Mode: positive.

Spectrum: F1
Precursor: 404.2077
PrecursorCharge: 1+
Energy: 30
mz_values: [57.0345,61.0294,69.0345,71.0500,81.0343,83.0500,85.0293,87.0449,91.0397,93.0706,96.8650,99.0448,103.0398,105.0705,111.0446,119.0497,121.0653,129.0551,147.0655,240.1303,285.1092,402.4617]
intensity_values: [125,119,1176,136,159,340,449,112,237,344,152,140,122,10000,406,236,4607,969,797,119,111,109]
label: [null,null,"C4H5O+",null,null,null,"C4H5O2+",null,null,null,null,null,null,"C8H9+","C6H7O2+",null,"C8H9O+","C6H9O3+","C6H11O4+",null,null,null]
ID: C22H30NO6+; most likely C22H26O6 as [M+NH4]+. No structure assigned. Confidence 0.98.
Ranked candidates for C22H26O6 [M+NH4]+: Cc1ccc(C2OC3COC(c4ccc(C)cc4)OC3C(C(O)CO)O2)cc1, p=0.47; Cc1ccc(C2OCC(C(O)C(O)C3COC(c4ccc(C)cc4)O3)O2)cc1, p=0.09; Cc1ccccc1C1OC2COC(c3ccccc3C)OC2C(C(O)CO)O1, p=0.04; Cc1ccc(C2OCC(C3OC(c4ccc(C)cc4)OC3C(O)CO)O2)cc1, p=0.03; other, p=0.37

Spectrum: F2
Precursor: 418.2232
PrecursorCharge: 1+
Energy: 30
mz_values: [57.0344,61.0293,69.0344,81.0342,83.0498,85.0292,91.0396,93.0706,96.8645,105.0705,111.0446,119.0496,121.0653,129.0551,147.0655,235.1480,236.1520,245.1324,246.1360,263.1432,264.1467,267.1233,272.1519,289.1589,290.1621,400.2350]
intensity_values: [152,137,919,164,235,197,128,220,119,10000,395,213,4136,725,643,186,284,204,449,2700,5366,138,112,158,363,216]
label: [null,null,"C4H5O+",null,null,null,null,null,null,"C8H9+",null,null,"C8H9O+",null,"C5H8N4Na+",null,null,null,"C12H16N5O+","C17H17N3+•","C12H18N5O2+",null,null,null,null,null]
ID: Ion C22H29N5NaO2+; neutral C22H29N5O2, RDBE 11; structure open.

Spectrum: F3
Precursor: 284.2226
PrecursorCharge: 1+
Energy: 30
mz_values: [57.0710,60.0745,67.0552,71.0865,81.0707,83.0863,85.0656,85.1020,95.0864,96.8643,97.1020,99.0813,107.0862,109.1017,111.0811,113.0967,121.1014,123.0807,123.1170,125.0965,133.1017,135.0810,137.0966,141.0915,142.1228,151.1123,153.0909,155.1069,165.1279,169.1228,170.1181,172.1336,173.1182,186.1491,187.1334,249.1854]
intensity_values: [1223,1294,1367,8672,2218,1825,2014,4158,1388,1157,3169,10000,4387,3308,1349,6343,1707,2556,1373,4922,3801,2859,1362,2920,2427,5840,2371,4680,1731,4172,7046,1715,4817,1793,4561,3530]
label: ["C4H9+",null,"C5H7+","C5H11+","C6H9+","C6H11+","C5H9O+","C6H13+","C7H11+",null,"C7H13+","C6H11O+","C8H11+","C8H13+","C7H11O+","C7H13O+","C9H13+","C8H11O+","C9H15+","C8H13O+","C10H13+","C9H11O+","C9H13O+","C8H13O2+","C8H16NO+","C10H15O+","C9H13O2+","C9H15O2+","C11H17O+","C10H17O2+","C9H16NO2+","C9H18NO2+","C9H17O3+","C10H20NO2+ loss of C6H10O","C10H19O3+ loss of C6H11N","C16H25O2+ loss of H2O + NH3"]
ID: Ion formula probably C16H30NO3+. Confidence 0.89.

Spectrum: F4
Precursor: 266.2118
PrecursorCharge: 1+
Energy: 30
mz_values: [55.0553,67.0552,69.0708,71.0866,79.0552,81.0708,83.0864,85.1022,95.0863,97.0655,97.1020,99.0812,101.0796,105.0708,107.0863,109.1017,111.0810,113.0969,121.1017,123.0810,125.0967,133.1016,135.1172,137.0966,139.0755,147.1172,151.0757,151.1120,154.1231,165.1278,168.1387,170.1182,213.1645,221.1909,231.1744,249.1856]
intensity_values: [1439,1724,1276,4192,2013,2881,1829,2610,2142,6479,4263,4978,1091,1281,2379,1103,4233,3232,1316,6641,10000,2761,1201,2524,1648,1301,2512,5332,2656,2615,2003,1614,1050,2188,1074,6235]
label: ["C4H7+","C5H7+","C5H9+","C5H11+","C6H7+","C6H9+","C6H11+","C6H13+","C7H11+","C6H9O+","C7H13+","C6H11O+",null,"C8H9+","C8H11+","C8H13+","C7H11O+","C7H13O+","C9H13+","C8H11O+","C8H13O+","C10H13+","C10H15+","C9H13O+","C8H11O2+","C11H15+","C9H11O2+","C10H15O+","C9H16NO+","C11H17O+","C10H18NO+ loss of C6H10O","C9H16NO2+ loss of C7H12","C16H21+ loss of 2 H2O + NH3","C15H25O+ loss of CH3NO",null,"C16H25O2+ loss of NH3"]
ID: Ion formula probably C16H28NO2+. Confidence 0.71.

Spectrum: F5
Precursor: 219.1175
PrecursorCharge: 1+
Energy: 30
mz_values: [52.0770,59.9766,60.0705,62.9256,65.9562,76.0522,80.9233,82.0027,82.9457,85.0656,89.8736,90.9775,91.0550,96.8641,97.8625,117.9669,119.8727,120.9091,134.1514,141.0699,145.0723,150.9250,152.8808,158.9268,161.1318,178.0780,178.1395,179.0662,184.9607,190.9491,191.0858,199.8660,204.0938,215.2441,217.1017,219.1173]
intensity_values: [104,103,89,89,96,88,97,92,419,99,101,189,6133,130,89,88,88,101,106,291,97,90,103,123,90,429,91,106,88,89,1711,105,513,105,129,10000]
label: [null,null,null,null,null,null,null,null,null,null,null,null,"C7H7+",null,null,null,null,null,null,"C11H9+ loss of C6H6",null,null,null,null,null,null,null,null,null,null,"C15H11+ loss of C2H4",null,null,null,null,"C17H15+ precursor"]
ID: Ion formula C17H15+; adduct and structure open. Confidence 0.93.

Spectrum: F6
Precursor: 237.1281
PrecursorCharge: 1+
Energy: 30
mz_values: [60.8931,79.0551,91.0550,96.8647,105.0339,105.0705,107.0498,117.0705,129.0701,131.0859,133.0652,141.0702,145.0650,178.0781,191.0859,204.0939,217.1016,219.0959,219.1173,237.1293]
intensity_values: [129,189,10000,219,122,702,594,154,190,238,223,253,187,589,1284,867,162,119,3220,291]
label: [null,null,"C7H7+",null,null,"C8H9+","C7H7O+",null,null,null,null,null,null,null,"C15H11+ loss of C2H6O",null,null,null,"C17H15+ loss of H2O","C17H17O+ precursor"]
ID: Ion formula C17H17O+; adduct and structure open. Confidence 1.00.

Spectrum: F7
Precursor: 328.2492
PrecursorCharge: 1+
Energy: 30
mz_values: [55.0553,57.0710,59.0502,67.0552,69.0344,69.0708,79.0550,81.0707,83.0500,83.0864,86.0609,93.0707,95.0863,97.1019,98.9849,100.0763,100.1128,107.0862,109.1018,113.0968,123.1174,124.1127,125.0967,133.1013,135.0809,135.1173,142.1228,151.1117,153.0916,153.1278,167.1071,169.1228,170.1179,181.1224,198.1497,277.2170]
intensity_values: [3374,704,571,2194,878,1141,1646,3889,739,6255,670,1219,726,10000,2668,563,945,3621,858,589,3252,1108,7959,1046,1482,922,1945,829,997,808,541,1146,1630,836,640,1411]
label: ["C4H7+","C4H9+","C3H7O+","C5H7+","C4H5O+","C5H9+","C6H7+","C6H9+","C5H7O+","C6H11+","C4H8NO+","C7H9+","C7H11+","C7H13+",null,"C5H10NO+","C6H14N+","C8H11+","C8H13+","C7H13O+","C9H15+","C8H14N+","C8H13O+","C10H13+","C9H11O+","C10H15+","C8H16NO+","C10H15O+","C9H13O2+","C10H17O+","C10H15O2+","C10H17O2+","C9H16NO2+","C11H17O2+","C11H20NO2+",null]
ID: Ion formula C18H34NO4+; adduct and structure open. Confidence 0.99.

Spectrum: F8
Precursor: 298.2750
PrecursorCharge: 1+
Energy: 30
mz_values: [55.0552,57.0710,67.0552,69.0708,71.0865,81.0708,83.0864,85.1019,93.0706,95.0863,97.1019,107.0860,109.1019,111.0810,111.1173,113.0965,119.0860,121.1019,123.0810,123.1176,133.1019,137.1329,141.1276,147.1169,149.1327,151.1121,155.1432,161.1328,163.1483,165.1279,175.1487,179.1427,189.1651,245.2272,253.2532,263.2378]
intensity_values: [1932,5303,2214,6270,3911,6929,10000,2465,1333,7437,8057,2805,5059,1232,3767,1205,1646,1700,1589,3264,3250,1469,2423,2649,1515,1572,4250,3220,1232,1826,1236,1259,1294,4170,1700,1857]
label: ["C4H7+","C4H9+","C5H7+","C5H9+","C5H11+","C6H9+","C6H11+","C6H13+","C7H9+","C7H11+","C7H13+","C8H11+","C8H13+","C7H11O+","C8H15+","C7H13O+","C9H11+","C9H13+","C8H11O+","C9H15+","C10H13+","C10H17+","C9H17O+","C11H15+","C11H17+","C10H15O+","C10H19O+","C12H17+","C12H19+",null,null,null,null,"C18H29+ loss of 2 H2O + NH3","C17H33O+ loss of CH3NO","C18H31O+ loss of H2O + NH3"]
ID: Ion formula C18H36NO2+; adduct and structure open. Confidence 1.00.

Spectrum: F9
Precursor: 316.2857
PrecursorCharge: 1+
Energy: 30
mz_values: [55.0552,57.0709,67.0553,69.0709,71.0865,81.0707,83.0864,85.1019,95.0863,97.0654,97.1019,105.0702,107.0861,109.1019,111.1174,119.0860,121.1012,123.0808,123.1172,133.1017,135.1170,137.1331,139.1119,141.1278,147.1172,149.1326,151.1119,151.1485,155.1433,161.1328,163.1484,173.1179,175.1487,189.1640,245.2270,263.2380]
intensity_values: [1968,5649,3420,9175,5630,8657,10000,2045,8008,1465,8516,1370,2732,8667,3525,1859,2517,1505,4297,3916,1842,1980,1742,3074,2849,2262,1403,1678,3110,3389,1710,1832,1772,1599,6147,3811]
label: ["C4H7+","C4H9+","C5H7+","C5H9+","C5H11+","C6H9+","C6H11+","C6H13+","C7H11+","C6H9O+","C7H13+","C8H9+","C8H11+","C8H13+","C8H15+","C9H11+","C9H13+","C8H11O+","C9H15+","C10H13+","C10H15+","C10H17+","C9H15O+","C9H17O+","C11H15+","C11H17+","C10H15O+","C11H19+","C10H19O+","C12H17+","C12H19+","C9H17O3+",null,null,"C18H29+ loss of H9NO3","C18H31O+ loss of 2 H2O + NH3"]
ID: Ion formula C18H38NO3+; adduct and structure open. Confidence 1.00.
Ranked candidates for C18H34O3 [M+NH4]+: FA 18:1+1O, CCCCCCCCC1OC1CCCCCCCC(=O)O, p=0.49; other, p=0.51

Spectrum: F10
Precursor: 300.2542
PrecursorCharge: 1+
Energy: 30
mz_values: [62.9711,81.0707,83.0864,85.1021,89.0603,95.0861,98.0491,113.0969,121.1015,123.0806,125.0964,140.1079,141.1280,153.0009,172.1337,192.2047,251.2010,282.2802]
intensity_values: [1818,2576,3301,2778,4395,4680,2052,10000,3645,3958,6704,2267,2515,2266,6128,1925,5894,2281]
label: [null,"C6H9+","C6H11+","C6H13+",null,"C7H11+",null,"C7H13O+","C9H13+","C8H11O+","C8H13O+","C8H14NO+","C9H17O+",null,"C9H18NO2+",null,"C16H27O2+ loss of CH7NO",null]
ID: Ion formula C17H34NO3+; adduct and structure open. Confidence 0.96.

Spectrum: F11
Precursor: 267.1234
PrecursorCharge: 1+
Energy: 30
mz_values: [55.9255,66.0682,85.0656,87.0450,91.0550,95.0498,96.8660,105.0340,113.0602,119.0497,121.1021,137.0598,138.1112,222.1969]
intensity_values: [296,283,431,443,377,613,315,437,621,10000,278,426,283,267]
label: [null,null,"C5H9O+","C4H7O2+",null,"C6H7O+",null,"C7H5O+","C6H9O2+","C8H7O+",null,"C8H9O2+",null,null]
ID: Ion formula C14H19O5+; adduct and structure open. Confidence 0.99.

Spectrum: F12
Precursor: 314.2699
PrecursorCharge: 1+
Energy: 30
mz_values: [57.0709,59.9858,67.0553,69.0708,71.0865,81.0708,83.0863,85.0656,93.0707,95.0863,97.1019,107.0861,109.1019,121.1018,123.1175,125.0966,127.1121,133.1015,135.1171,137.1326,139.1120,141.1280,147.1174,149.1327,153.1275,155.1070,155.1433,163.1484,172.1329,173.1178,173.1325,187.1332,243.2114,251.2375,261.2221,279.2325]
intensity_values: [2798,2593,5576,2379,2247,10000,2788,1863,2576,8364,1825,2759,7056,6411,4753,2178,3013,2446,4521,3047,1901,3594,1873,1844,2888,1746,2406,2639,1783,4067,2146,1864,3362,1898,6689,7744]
label: ["C4H9+",null,"C5H7+","C5H9+","C5H11+","C6H9+","C6H11+","C5H9O+","C7H9+","C7H11+","C7H13+","C8H11+","C8H13+","C9H13+","C9H15+","C8H13O+","C8H15O+","C10H13+","C10H15+","C10H17+","C9H15O+","C9H17O+","C11H15+","C11H17+","C10H17O+","C9H15O2+","C10H19O+","C12H19+",null,"C9H17O3+",null,"C10H19O3+","C18H27+ loss of H9NO3","C17H31O+ loss of CH5NO2","C18H29O+ loss of 2 H2O + NH3","C18H31O2+ loss of H2O + NH3"]
ID: Ion formula C18H36NO3+; adduct and structure open. Confidence 1.00.

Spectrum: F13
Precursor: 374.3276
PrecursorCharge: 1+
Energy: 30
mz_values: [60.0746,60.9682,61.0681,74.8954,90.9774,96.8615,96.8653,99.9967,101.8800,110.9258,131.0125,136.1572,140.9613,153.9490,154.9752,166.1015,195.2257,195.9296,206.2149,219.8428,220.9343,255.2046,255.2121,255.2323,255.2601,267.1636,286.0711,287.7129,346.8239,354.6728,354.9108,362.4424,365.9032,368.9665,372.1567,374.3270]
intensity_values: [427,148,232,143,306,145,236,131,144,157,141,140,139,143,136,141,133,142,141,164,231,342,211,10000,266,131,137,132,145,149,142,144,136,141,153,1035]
label: [null,null,null,null,null,null,null,null,null,null,null,null,null,null,null,null,null,null,null,null,null,null,null,"C16H31O2+",null,null,null,null,null,null,null,null,null,null,null,"C21H44NO4+ precursor"]
ID: Ion formula C21H44NO4+; adduct and structure open. Confidence 0.93.

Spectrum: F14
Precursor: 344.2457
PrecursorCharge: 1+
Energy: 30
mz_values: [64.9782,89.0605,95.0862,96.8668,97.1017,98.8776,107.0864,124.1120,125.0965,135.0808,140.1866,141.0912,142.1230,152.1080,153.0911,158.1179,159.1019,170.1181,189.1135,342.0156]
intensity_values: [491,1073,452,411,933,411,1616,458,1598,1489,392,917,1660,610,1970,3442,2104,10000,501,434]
label: [null,null,"C7H11+",null,"C7H13+",null,"C8H11+","C8H14N+","C8H13O+","C9H11O+",null,"C8H13O2+","C8H16NO+","C9H14NO+","C9H13O2+","C8H16NO2+","C8H15O3+","C9H16NO2+","C9H17O4+",null]
ID: C18H34NO5+; most likely C18H33NO5 as [M+H]+. No structure assigned. Confidence 0.91.
Ranked candidates for C18H33NO5 [M+H]+: CCCCCCCCC(=O)OOC(=O)CCCCCCCC(N)=O (in silico), p=0.13; other, p=0.87

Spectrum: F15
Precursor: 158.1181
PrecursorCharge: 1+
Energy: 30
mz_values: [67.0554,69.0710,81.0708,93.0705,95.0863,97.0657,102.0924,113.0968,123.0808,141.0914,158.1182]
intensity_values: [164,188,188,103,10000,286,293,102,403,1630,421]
label: [null,null,null,null,"C7H11+ loss of CH5NO2",null,null,null,"C8H11O+ loss of H2O + NH3","C8H13O2+ loss of NH3","C8H16NO2+ precursor"]
ID: Ion formula C8H16NO2+; adduct and structure open. Confidence 1.00. May be an in-source fragment of F14.

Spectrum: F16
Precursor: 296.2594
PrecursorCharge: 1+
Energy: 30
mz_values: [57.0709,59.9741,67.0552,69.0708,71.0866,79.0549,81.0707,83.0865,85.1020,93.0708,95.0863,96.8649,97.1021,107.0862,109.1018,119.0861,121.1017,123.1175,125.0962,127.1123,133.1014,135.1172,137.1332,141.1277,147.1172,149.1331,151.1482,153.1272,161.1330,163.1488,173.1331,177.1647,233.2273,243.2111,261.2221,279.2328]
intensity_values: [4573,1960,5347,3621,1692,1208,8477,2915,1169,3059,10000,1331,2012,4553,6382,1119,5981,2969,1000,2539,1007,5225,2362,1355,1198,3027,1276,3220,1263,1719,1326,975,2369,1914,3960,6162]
label: ["C4H9+",null,"C5H7+","C5H9+","C5H11+","C6H7+","C6H9+","C6H11+","C6H13+","C7H9+","C7H11+",null,"C7H13+","C8H11+","C8H13+","C9H11+","C9H13+","C9H15+","C8H13O+","C8H15O+","C10H13+","C10H15+","C10H17+","C9H17O+","C11H15+","C11H17+","C11H19+",null,"C12H17+","C12H19+",null,"C13H21+","C17H29+ loss of CH5NO2","C18H27+ loss of 2 H2O + NH3","C18H29O+ loss of H2O + NH3","C18H31O2+ loss of NH3"]
ID: Ion formula C18H34NO2+; adduct and structure open. Confidence 0.99.

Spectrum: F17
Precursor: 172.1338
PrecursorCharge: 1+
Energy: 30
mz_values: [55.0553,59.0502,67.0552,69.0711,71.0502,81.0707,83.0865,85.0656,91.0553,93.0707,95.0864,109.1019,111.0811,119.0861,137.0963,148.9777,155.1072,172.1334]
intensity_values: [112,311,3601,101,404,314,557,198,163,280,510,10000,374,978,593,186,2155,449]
label: [null,null,"C5H7+",null,"C4H7O+",null,"C6H11+ loss of C3H7NO2",null,null,null,"C7H11+ loss of C2H7NO2","C8H13+ loss of CH5NO2",null,"C9H11+ loss of 2 H2O + NH3","C9H13O+ loss of H2O + NH3",null,"C9H15O2+ loss of NH3","C9H18NO2+ precursor"]
ID: C9H18NO2+; most likely C9H14O2 as [M+NH4]+. No structure assigned. Confidence 0.82.

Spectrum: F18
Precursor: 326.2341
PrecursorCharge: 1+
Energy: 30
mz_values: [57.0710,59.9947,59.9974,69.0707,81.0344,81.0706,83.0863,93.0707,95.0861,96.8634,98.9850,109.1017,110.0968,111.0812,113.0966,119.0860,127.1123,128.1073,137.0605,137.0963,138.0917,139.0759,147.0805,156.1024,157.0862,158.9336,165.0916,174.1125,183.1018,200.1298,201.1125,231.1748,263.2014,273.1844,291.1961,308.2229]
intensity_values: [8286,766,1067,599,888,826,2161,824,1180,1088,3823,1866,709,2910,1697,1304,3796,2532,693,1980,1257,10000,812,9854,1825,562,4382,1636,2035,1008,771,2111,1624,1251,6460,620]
label: ["C4H9+",null,null,"C5H9+","C5H5O+","C6H9+","C6H11+","C7H9+","C7H11+",null,null,"C8H13+",null,"C7H11O+","C7H13O+","C9H11+","C8H15O+",null,"C8H9O2+","C9H13O+",null,"C8H11O2+","C10H11O+","C8H14NO2+","C8H13O3+",null,"C10H13O2+","C8H16NO3+","C10H15O3+","C10H18NO3+","C10H17O4+","C16H23O+ loss of C2H9NO3","C17H27O2+ loss of CH5NO2",null,"C18H27O3+ loss of H2O + NH3","C18H30NO3+ loss of H2O"]
ID: Ion formula C18H32NO4+; adduct and structure open. Confidence 0.91.
